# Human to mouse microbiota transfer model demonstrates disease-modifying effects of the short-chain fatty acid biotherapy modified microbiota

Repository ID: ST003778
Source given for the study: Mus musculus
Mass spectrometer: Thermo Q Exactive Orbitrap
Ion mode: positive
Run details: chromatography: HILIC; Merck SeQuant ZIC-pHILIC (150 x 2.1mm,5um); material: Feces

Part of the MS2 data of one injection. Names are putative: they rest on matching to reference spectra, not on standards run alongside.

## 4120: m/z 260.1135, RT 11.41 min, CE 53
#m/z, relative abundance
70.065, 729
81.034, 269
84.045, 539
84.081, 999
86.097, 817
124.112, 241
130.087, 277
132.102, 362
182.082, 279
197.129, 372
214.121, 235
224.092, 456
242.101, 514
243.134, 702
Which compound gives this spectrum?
No annotation.

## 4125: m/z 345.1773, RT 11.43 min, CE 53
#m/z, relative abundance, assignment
70.065, 489, C4H8N+
72.081, 48, C4H10N+
82.065, 69, C5H8N+
84.081, 156, C5H10N+
100.076, 54, C5H10NO+
101.060, 46, C5H9O2+
105.034, 48, C7H5O+
116.071, 126, C5H10NO2+
188.104, 54, C7H14N3O3+
240.135, 204, C11H18N3O3+
284.070, 85, 
303.167, 98, C12H23N4O5+
327.165, 51, 
345.177, 999, C14H25N4O6+ (precursor)
What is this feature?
Likely formula C14H24N4O6 ([M+H]+, ion C14H25N4O6+). Estimated probability 0.77.

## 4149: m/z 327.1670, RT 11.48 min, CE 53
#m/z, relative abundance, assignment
68.050, 52, C4H6N+
69.034, 35, C4H5O+
70.065, 457, C4H8N+
80.050, 30, C5H6N+
84.081, 107, C5H10N+
116.071, 75, C5H10NO2+
194.093, 40, C9H12N3O2+
212.104, 755, C9H14N3O3+
213.107, 109, 
282.145, 96, C13H20N3O4+
327.167, 999, C14H23N4O5+ (precursor)
What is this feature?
Likely formula C14H22N4O5 ([M+H]+, ion C14H23N4O5+). Estimated probability 0.94.

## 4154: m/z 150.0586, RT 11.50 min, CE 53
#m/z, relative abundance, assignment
56.050, 655, C3H6N+
61.011, 672, C2H5S+
74.024, 66, C2H4NO2+
74.060, 66, C3H8NO+
87.026, 97, C4H7S+
102.055, 280, C4H8NO2+
104.053, 999, C4H10NS+
133.032, 647, C5H9O2S+
150.059, 117, C5H12NO2S+ (precursor)
Annotation?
C5H11NO2S, seen as [M+H]+. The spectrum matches Methionine, CSCCC(N)C(=O)O (MSI level 2). Compound class: Organic acids and derivatives / Carboxylic acids and derivatives.

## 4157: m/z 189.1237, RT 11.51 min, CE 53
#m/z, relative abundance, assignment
60.081, 482, C3H10N+
84.045, 79, C4H6NO+
85.029, 125, C4H5O2+
102.055, 51, C4H8NO2+
130.050, 999, C5H8NO3+
131.054, 71, 
144.102, 60, C7H14NO2+
189.124, 107, C8H17N2O3+ (precursor)
Which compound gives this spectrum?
Composition C8H17N2O3+; not identified further. Estimated probability 1.00.
Structure candidates, most likely first: DIBOA tetrahexose, C[N+](C)(C)C(CCC(N)=O)C(=O)[O-] as [M]+: 30%; C[N+](C)(C)CC(CC(N)=O)C(=O)O as [M]+ (in silico): 4%; something else: 66%

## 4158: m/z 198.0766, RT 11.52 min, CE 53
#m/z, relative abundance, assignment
70.065, 28, C4H8N+
80.050, 47, C5H6N+
81.034, 28, C5H5O+
108.045, 155, C6H6NO+
112.039, 41, C5H6NO2+
122.060, 29, C7H8NO+
124.040, 47, C6H6NO2+
126.055, 172, C6H8NO2+
152.071, 44, C8H10NO2+
152.082, 36, 
170.081, 26, C8H12NO3+
180.065, 58, C9H10NO3+
180.077, 33, 
198.076, 999, C9H12NO4+ (precursor)
Best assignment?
Composition C9H12NO4+; not identified further. Estimated probability 1.00.

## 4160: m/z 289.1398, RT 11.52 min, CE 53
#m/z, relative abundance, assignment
80.050, 79, C5H6N+
86.097, 94, C5H12N+
94.065, 71, C6H8N+
107.061, 148, C6H7N2+
122.060, 90, C7H8NO+
126.055, 76, C6H8NO2+
133.076, 70, C8H9N2+
175.087, 74, C10H11N2O+
181.098, 105, C9H13N2O2+
217.098, 73, C12H13N2O2+
253.119, 76, C12H17N2O4+
270.098, 100, 
271.129, 178, C12H19N2O5+
289.140, 999, C12H21N2O6+ (precursor)
Which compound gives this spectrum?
Likely formula C12H20N2O6 ([M+H]+, ion C12H21N2O6+). Class: Diazines. Estimated probability 0.97.
Structure candidates for C12H20N2O6 [M+H]+, most likely first: 4-[6-(2,3,4-trihydroxybutyl)pyrazin-2-yl]butane-1,2,3-triol, OCC(O)C(O)Cc1cncc(CC(O)C(O)CO)n1: 9%; 4-[5-(2,3,4-trihydroxybutyl)pyrazin-2-yl]butane-1,2,3-triol, OCC(O)C(O)Cc1cnc(CC(O)C(O)CO)cn1 (in silico): 9%; 1-[5-(3,4-dihydroxybutyl)pyrazin-2-yl]butane-1,2,3,4-tetrol, OCC(O)CCc1cnc(C(O)C(O)C(O)CO)cn1: 9%; OCC(O)CC(O)c1cnc(CC(O)C(O)CO)cn1: 6%; something else: 67%

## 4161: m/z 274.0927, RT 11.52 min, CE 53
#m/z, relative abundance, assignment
68.050, 177, C4H6N+
70.065, 98, C4H8N+
84.045, 417, C4H6NO+
97.029, 752, C5H5O2+
109.029, 103, C6H5O2+
114.055, 113, C5H8NO2+
130.050, 999, C5H8NO3+
142.050, 217, C6H8NO3+
164.071, 85, C9H10NO2+
192.066, 157, C10H10NO3+
226.071, 249, C10H12NO5+
238.071, 519, C11H12NO5+
256.082, 229, C11H14NO6+
274.092, 132, C11H16NO7+ (precursor)
What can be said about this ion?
Composition C11H16NO7+; not identified further. Class: Carboxylic acids and derivatives. Estimated probability 0.99.
Structure candidates for C11H17NO8 [M+H-H2O]+, most likely first: N-Fructosyl pyroglutamate, O=C(O)C1CCC(=O)N1CC1(O)OC(CO)C(O)C1O: 12%; O=C(O)C1CCC(=O)N1CC1(O)OCC(O)C(O)C1O: 7%; O=C(CN1C(=O)CCC1C(=O)O)C(O)C(O)C(O)CO: 4%; something else: 77%

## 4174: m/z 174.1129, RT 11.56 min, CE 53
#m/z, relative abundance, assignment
58.065, 131, C3H8N+
70.029, 39, C3H4NO+
70.065, 75, C4H8N+
71.049, 40, C4H7O+
82.065, 37, C5H8N+
84.045, 49, C4H6NO+
87.055, 46, 
88.039, 118, C3H6NO2+
100.076, 73, C5H10NO+
128.071, 553, C6H10NO2+
130.050, 78, C5H8NO3+
133.061, 59, 
158.045, 84, 
174.113, 999, C8H16NO3+ (precursor)
What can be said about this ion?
Best ion formula, uncertain: C8H16NO3+. Estimated probability 0.68.

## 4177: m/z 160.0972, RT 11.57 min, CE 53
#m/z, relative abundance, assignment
68.050, 96, C4H6N+
69.070, 208, C5H9+
70.065, 285, C4H8N+
85.029, 88, C4H5O2+
86.060, 102, C4H8NO+
96.081, 720, C6H10N+
97.084, 51, 
114.055, 278, C5H8NO2+
114.092, 917, C6H12NO+
115.095, 65, 
117.057, 52, 
132.081, 109, 
142.087, 332, C7H12NO2+
160.097, 999, C7H14NO3+ (precursor)
Identity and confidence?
Likely formula C7H13NO3 ([M+H]+, ion C7H14NO3+). Estimated probability 0.87.

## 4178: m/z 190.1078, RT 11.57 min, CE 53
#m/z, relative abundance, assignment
60.081, 489, C3H10N+
84.045, 75, C4H6NO+
85.029, 120, C4H5O2+
102.055, 50, C4H8NO2+
130.050, 999, C5H8NO3+
131.054, 74, 
190.108, 40, C8H16NO4+ (precursor)
Annotation?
Composition C8H16NO4+; not identified further. Estimated probability 1.00.

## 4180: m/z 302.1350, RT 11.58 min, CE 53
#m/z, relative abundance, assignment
68.050, 62, C4H6N+
70.065, 307, C4H8N+
71.049, 40, C4H7O+
84.081, 128, C5H10N+
95.060, 47, C5H7N2+
112.087, 40, C5H10N3+
116.071, 50, C5H10NO2+
144.066, 82, C6H10NO3+
158.093, 168, C6H12N3O2+
196.072, 46, C8H10N3O3+
256.130, 89, C11H18N3O4+
257.112, 67, 
284.125, 82, C12H18N3O5+
302.135, 999, C12H20N3O6+ (precursor)
Which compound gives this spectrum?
Likely formula C12H19N3O6 ([M+H]+, ion C12H20N3O6+). Estimated probability 0.77.

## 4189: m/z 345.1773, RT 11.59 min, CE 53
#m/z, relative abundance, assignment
70.065, 418, C4H8N+
71.049, 44, C4H7O+
82.065, 65, C5H8N+
84.081, 114, C5H10N+
100.076, 55, C5H10NO+
101.060, 50, C5H9O2+
105.034, 41, C7H5O+
116.071, 82, C5H10NO2+
158.082, 39, C7H12NO3+
188.104, 56, C7H14N3O3+
240.135, 225, C11H18N3O3+
303.166, 97, C12H23N4O5+
327.166, 46, C14H23N4O5+
345.177, 999, C14H25N4O6+ (precursor)
What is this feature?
Likely formula C14H24N4O6 ([M+H]+, ion C14H25N4O6+). Estimated probability 0.77.

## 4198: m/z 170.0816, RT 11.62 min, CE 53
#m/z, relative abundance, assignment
68.050, 36, C4H6N+
70.065, 22, C4H8N+
79.054, 27, C6H7+
80.050, 42, C5H6N+
81.034, 47, C5H5O+
96.045, 272, C5H6NO+
108.045, 164, C6H6NO+
125.108, 64, 
126.055, 230, C6H8NO2+
127.039, 23, C6H7O3+
140.093, 27, 
142.108, 40, 
152.071, 39, C8H10NO2+
170.082, 999, C8H12NO3+ (precursor)
What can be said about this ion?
Composition C8H12NO3+; not identified further. Estimated probability 0.96.

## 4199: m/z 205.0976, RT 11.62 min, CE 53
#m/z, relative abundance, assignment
91.054, 202, C7H7+
115.054, 163, C9H7+
117.058, 127, C8H7N+•
118.065, 275, C8H8N+
127.039, 82, 
143.073, 90, 
144.081, 124, C10H10N+
146.060, 703, C9H8NO+
147.064, 97, 
159.092, 87, C10H11N2+
160.097, 89, 
188.071, 999, C11H10NO2+
188.092, 161, 
189.075, 215, 
What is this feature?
[M+H]+ of C11H12N2O2. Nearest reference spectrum Tryptophan, NC(Cc1c[nH]c2ccccc12)C(=O)O; the fit is partial, so an isomer is as likely. Class: Indoles and derivatives.

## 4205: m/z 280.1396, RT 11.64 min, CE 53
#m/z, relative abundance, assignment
67.054, 72, C5H7+
69.034, 75, C4H5O+
70.065, 301, C4H8N+
72.081, 113, C4H10N+
82.065, 92, C5H8N+
84.081, 480, C5H10N+
102.092, 190, C5H12NO+
120.081, 102, C8H10N+
130.087, 999, C6H12NO2+
131.090, 72, 
148.097, 73, C6H14NO3+
244.119, 76, C11H18NO5+
262.131, 164, 
280.139, 334, C11H22NO7+ (precursor)
Identity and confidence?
Likely formula C11H21NO7 ([M+H]+, ion C11H22NO7+). Class: Carboxylic acids and derivatives. Estimated probability 0.96.

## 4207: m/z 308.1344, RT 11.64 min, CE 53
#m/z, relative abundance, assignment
69.034, 150, C4H5O+
70.065, 344, C4H8N+
81.034, 463, C5H5O+
84.045, 140, C4H6NO+
84.081, 553, C5H10N+
97.029, 164, C5H5O2+
130.087, 138, C6H12NO2+
144.066, 167, C6H10NO3+
242.103, 156, C11H16NO5+
272.113, 309, C12H18NO6+
274.092, 178, C11H16NO7+
290.124, 999, C12H20NO7+
291.128, 155, 
308.133, 610, C12H22NO8+ (precursor)
What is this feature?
Likely formula C12H21NO8 ([M+H]+, ion C12H22NO8+). Estimated probability 0.76.

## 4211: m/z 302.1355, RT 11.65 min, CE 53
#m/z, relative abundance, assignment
68.050, 68, C4H6N+
70.065, 333, C4H8N+
80.050, 45, C5H6N+
84.081, 212, C5H10N+
112.087, 50, C5H10N3+
116.071, 58, C5H10NO2+
144.066, 90, C6H10NO3+
158.093, 200, C6H12N3O2+
194.081, 60, C10H12NO3+
256.130, 85, C11H18N3O4+
257.113, 180, C11H17N2O5+
284.125, 81, C12H18N3O5+
285.107, 45, 
302.135, 999, C12H20N3O6+ (precursor)
Identity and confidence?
Likely formula C12H19N3O6 ([M+H]+, ion C12H20N3O6+). Estimated probability 0.77.

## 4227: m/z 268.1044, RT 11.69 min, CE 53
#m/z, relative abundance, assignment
70.065, 80, 
71.049, 151, C4H7O+
81.034, 76, C5H5O+
84.081, 89, 
110.035, 65, C4H4N3O+
135.030, 104, C5H3N4O+
136.062, 57, 
137.046, 44, 
152.057, 999, C5H6N5O+
153.041, 213, C5H5N4O2+
222.098, 155, 
250.092, 61, 
251.102, 45, 
268.103, 649, C10H14N5O4+ (precursor)
What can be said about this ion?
Formula C10H13N5O4, ion [M+H]+. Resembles 2'-Deoxyguanosine (O1C(CO)C(O)CC1n1cnc2c(=O)[nH]c(N)nc21) but not peak for peak; possibly an isomer. Class: Nucleosides, nucleotides, and analogues > Purine nucleosides.

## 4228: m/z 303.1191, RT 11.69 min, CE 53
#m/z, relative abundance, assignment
68.050, 244, C4H6N+
70.065, 999, C4H8N+
71.049, 183, C4H7O+
81.034, 189, C5H5O+
84.081, 870, C5H10N+
95.060, 192, C5H7N2+
116.071, 208, C5H10NO2+
144.066, 209, C6H10NO3+
158.093, 439, 
194.081, 264, C10H12NO3+
256.130, 269, 
257.113, 958, C11H17N2O5+
285.107, 184, 
303.115, 932, 
Which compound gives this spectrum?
Likely formula C12H18N2O7 ([M+H]+, ion C12H19N2O7+). Class: Carboxylic acids and derivatives. Estimated probability 0.71.

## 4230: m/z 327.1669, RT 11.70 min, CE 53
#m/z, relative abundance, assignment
68.050, 48, C4H6N+
69.034, 35, C4H5O+
70.065, 487, C4H8N+
80.050, 35, C5H6N+
84.081, 76, C5H10N+
116.071, 72, C5H10NO2+
184.109, 30, C8H14N3O2+
212.103, 729, C9H14N3O3+
213.107, 65, 
282.145, 94, C13H20N3O4+
327.166, 999, C14H23N4O5+ (precursor)
Best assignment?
Likely formula C14H22N4O5 ([M+H]+, ion C14H23N4O5+). Estimated probability 0.94.

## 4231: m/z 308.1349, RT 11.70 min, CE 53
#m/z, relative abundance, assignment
68.050, 134, C4H6N+
69.034, 153, C4H5O+
70.065, 302, C4H8N+
81.034, 489, C5H5O+
84.081, 479, C5H10N+
96.045, 141, C5H6NO+
97.028, 155, C5H5O2+
144.066, 186, C6H10NO3+
242.103, 135, C11H16NO5+
272.114, 286, C12H18NO6+
274.093, 129, C11H16NO7+
290.124, 999, C12H20NO7+
291.130, 159, 
308.135, 645, C12H22NO8+ (precursor)
Annotation?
Likely formula C12H21NO8 ([M+H]+, ion C12H22NO8+). Estimated probability 0.77.

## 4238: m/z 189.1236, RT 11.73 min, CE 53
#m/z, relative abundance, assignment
60.081, 461, C3H10N+
84.045, 74, C4H6NO+
85.029, 116, C4H5O2+
130.050, 999, C5H8NO3+
131.054, 48, 
189.124, 108, C8H17N2O3+ (precursor)
What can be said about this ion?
Composition C8H17N2O3+; not identified further. Estimated probability 1.00.
Structure candidates, most likely first: DIBOA tetrahexose, C[N+](C)(C)C(CCC(N)=O)C(=O)[O-] as [M]+: 30%; C[N+](C)(C)CC(CC(N)=O)C(=O)O as [M]+ (in silico): 4%; something else: 66%

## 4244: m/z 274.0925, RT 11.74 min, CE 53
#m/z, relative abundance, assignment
68.050, 298, C4H6N+
70.065, 141, C4H8N+
84.045, 556, C4H6NO+
97.029, 772, C5H5O2+
109.029, 167, C6H5O2+
114.055, 265, C5H8NO2+
130.050, 999, C5H8NO3+
142.050, 539, C6H8NO3+
164.071, 137, C9H10NO2+
192.066, 211, C10H10NO3+
226.071, 212, C10H12NO5+
238.071, 835, C11H12NO5+
256.082, 324, C11H14NO6+
274.093, 158, C11H16NO7+ (precursor)
Which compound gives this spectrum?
Composition C11H16NO7+; not identified further. Class: Carboxylic acids and derivatives. Estimated probability 0.99.
Structure candidates for C11H17NO8 [M+H-H2O]+, most likely first: N-Fructosyl pyroglutamate, O=C(O)C1CCC(=O)N1CC1(O)OC(CO)C(O)C1O: 12%; O=C(O)C1CCC(=O)N1CC1(O)OCC(O)C(O)C1O: 7%; O=C(CN1C(=O)CCC1C(=O)O)C(O)C(O)C(O)CO: 4%; something else: 77%

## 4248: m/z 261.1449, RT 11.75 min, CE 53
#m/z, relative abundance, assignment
70.065, 516, C4H8N+
84.045, 574, C4H6NO+
84.081, 712, C5H10N+
86.097, 999, C5H12N+
114.066, 525, 
130.087, 196, C6H12NO2+
132.102, 280, C6H14NO2+
197.129, 430, C10H17N2O2+
198.113, 227, C10H16NO3+
226.108, 174, C11H16NO4+
242.113, 283, 
243.135, 590, C11H19N2O4+
244.117, 296, C11H18NO5+
261.145, 448, C11H21N2O5+ (precursor)
What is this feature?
Likely formula C11H20N2O5 ([M+H]+, ion C11H21N2O5+). Class: Carboxylic acids and derivatives. Estimated probability 0.97.
Structure candidates for C11H20N2O5 [M+H]+, most likely first: gamma-Glutamylleucine, CC(C)CC(NC(=O)CCC(N)C(=O)O)C(=O)O: 8%; Glu-Leu, CC(C)CC(NC(=O)C(N)CCC(=O)O)C(=O)O: 4%; something else: 88%

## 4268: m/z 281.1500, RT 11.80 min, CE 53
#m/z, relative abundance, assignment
58.065, 142, C3H8N+
60.081, 85, C3H10N+
70.065, 138, C4H8N+
79.054, 39, C6H7+
84.081, 123, C5H10N+
91.054, 46, C7H7+
95.061, 45, C5H7N2+
107.049, 99, C7H7O+
110.071, 36, 
130.087, 127, C6H12NO2+
134.060, 129, C8H8NO+
176.071, 40, C10H10NO2+
235.144, 181, C13H19N2O2+
281.150, 999, C14H21N2O4+ (precursor)
Annotation?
Best ion formula, uncertain: C14H21N2O4+. Estimated probability 0.50.

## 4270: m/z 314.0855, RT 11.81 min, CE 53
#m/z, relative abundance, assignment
68.050, 52, C4H6N+
69.034, 65, C4H5O+
70.065, 161, C4H8N+
80.050, 45, C5H6N+
81.034, 51, C5H5O+
84.081, 185, C5H10N+
99.044, 78, C5H7O2+
109.076, 68, 
117.055, 69, C5H9O3+
152.071, 53, C8H10NO2+
224.089, 43, C9H15NNaO4+
278.064, 43, 
296.075, 222, C11H15NNaO7+
314.085, 999, C11H17NNaO8+ (precursor)
Identity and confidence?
Ion C11H17NNaO8+; neutral C11H17NO8, RDBE 4; structure open.

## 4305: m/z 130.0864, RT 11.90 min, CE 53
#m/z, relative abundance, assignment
84.045, 85, C4H6NO+
84.081, 999, C5H10N+
85.084, 56, 
130.087, 354, C6H12NO2+ (precursor)
Identity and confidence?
Composition C6H12NO2+; not identified further. Class: Carboxylic acids and derivatives. Estimated probability 1.00.

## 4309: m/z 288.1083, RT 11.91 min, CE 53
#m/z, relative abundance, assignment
70.065, 755, C4H8N+
84.081, 237, C5H10N+
86.097, 246, C5H12N+
115.087, 133, 
116.071, 154, C5H10NO2+
126.055, 331, C6H8NO2+
127.039, 115, C6H7O3+
158.093, 115, 
175.120, 346, 
198.076, 105, C9H12NO4+
270.098, 691, C12H16NO6+
271.101, 106, 
271.130, 104, 
288.108, 999, C12H18NO7+ (precursor)
Identity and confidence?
Composition C12H18NO7+; not identified further. Estimated probability 0.96.

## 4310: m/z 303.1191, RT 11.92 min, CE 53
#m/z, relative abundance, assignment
70.065, 647, C4H8N+
81.034, 110, C5H5O+
84.081, 783, C5H10N+
110.060, 141, C6H8NO+
176.071, 166, C10H10NO2+
194.082, 321, C10H12NO3+
198.113, 467, C10H16NO3+
221.093, 139, C11H13N2O3+
239.103, 126, C11H15N2O4+
256.130, 310, 
257.113, 999, C11H17N2O5+
258.116, 141, 
286.129, 179, 
303.118, 962, C12H19N2O7+ (precursor)
Best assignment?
Likely formula C12H18N2O7 ([M+H]+, ion C12H19N2O7+). Class: Carboxylic acids and derivatives. Estimated probability 0.72.
